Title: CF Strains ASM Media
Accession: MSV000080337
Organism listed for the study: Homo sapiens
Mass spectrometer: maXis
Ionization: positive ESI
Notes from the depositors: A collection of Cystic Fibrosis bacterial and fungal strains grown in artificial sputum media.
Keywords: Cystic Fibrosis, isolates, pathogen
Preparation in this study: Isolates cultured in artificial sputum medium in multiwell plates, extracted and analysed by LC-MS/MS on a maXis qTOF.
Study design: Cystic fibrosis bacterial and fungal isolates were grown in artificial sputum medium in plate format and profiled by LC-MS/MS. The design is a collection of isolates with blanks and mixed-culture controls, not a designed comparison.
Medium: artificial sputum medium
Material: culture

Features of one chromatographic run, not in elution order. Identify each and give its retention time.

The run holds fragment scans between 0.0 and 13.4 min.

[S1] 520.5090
	264.2692  999 <C18H34N+>
	265.2738  228
	252.2683  171 <C17H34N+>
	288.1869  171
	517.3237  166
	282.2789  137 <C18H36NO+>
	266.2744  125
	518.3943  125
	518.3303  120
	93.0744  118
	255.2233  112
	135.9649  111
	226.1278  111
	517.4624  107
	189.1669  105
	319.2064  105
	448.2971  105
	264.1960  102
	304.1486  100
	260.1681  98
	264.3129  98
	286.1783  93
[S2] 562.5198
	264.2686  999 <C18H34N+>
	265.2704  343
	282.2808  162 <C18H36NO+>
	310.3095  119 <C20H40NO+>
	560.3768  112
	559.3824  107
	252.2684  89 <C17H34N+>
	544.5062  89 <C36H66NO2+ (H2O lost)>
	281.2950  88
	560.5128  86
	236.2441  83
	97.1020  77 <C7H13+>
	559.5230  77
	265.2970  66
	123.1155  65
	311.3350  61
	545.5234  61
	123.0537  59
	459.4936  56 <C33H63+>
	108.0876  55
	297.2814  55 <C19H37O2+>
	52.9200  53
[S3] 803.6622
	184.0729  999 <C5H15NO4P+>
	185.0768  189
	661.6039  127
	659.6050  80
	125.0003  58 <C2H6O4P+>
	123.1176  58 <C9H15+>
	659.5753  54 <C39H80O5P+>
	662.6138  53
	552.2160  52
	689.6419  51
	679.4509  51
	310.0384  49
	158.9664  48
	257.0583  48
	312.8413  47
	339.2906  47
	549.4867  47
	626.5216  47
	673.6393  45
	690.6422  44 <C44H84NO4+>
	760.7563  44
	801.6742  44
[S4] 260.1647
	175.0622  999
	260.1654  492 <precursor>
	146.0592  370 <C9H8NO+>
	147.0672  338
	174.0536  276 <C10H8NO2+ (C6H14 lost)>
	188.0712  254 <C11H10NO2+ (C5H12 lost)>
	186.0706  186
	54.9830  152
	114.9703  122
	118.1357  116
	151.9036  114
	104.0484  112 <C7H6N+>
	190.0944  110
	103.0532  108 <C8H7+>
	148.0753  108 <C9H10NO+>
	133.0576  106
	167.0697  106
	179.1060  102 <C11H15O2+ (C5H7N lost)>
	162.0514  100
	54.9638  98
	119.0709  98
	204.1302  84
[S5] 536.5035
	264.2694  999 <C18H34N+>
	282.2779  403 <C18H36NO+>
	252.2704  322 <C17H34N+>
	265.2741  250
	299.3106  156
	93.0762  123
	266.2773  121
	283.2780  118
	197.8965  108
	534.3922  103
	189.1612  100
	280.1685  100
	363.7928  96
	428.8112  95
	123.1221  93
	284.2890  91
	378.3508  91
	499.3810  90
	97.1021  88 <C7H13+>
	331.7718  88
	128.0675  86
	233.0610  85
[S6] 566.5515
	264.2690  999 <C18H34N+>
	282.2786  731 <C18H36NO+>
	265.2725  362
	310.3073  273
	294.1155  135
	150.0812  127
	312.3208  122
	283.2882  118
	563.4756  113
	564.5136  107
	236.2303  105
	309.3208  100
	281.2836  98 <C19H37O+>
	311.2467  98
	284.2823  94
	199.2265  90
	563.5210  90
	563.3275  83
	392.3387  81
	252.2554  79
	267.1564  79
	295.1528  76

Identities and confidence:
S1 (520.5090): Cer 18:1;O2/16:0, C34H67NO3, [M+H-H2O]+; ceramide by its class-specific fragments. Elutes at 11.7 min.
S2 (562.5198): Head-group and chain ions give ceramide: Cer 18:1;O2/18:2, C36H67NO3, [M+H]+. Double-bond positions are not determined. Elutes at 11.6 min.
S3 (803.6622): The ion is C45H92N2O7P+. Estimated probability 0.96. Elutes at 13.3 min.
S4 (260.1647): Likely formula C16H21NO2 ([M+H]+, ion C16H22NO2+). Likely class: Quinolines and derivatives. Estimated probability 0.94. Elutes at 13.3 min.
Possible structures for C16H21NO2 [M+H]+ (probability): 2-heptyl-3-hydroxy-4(1H)-Quinolone, CCCCCCCc1nc2ccccc2c(O)c1O 0.43; none of these 0.57
S5 (536.5035): ceramide; Cer 18:1;O2/16:1; C34H65NO3; [M+H]+. Elutes at 11.8 min.
S6 (566.5515): Cer 18:1;O2/18:0, C36H71NO3, [M+H]+; ceramide by its class-specific fragments. Elutes at 12.8 min.
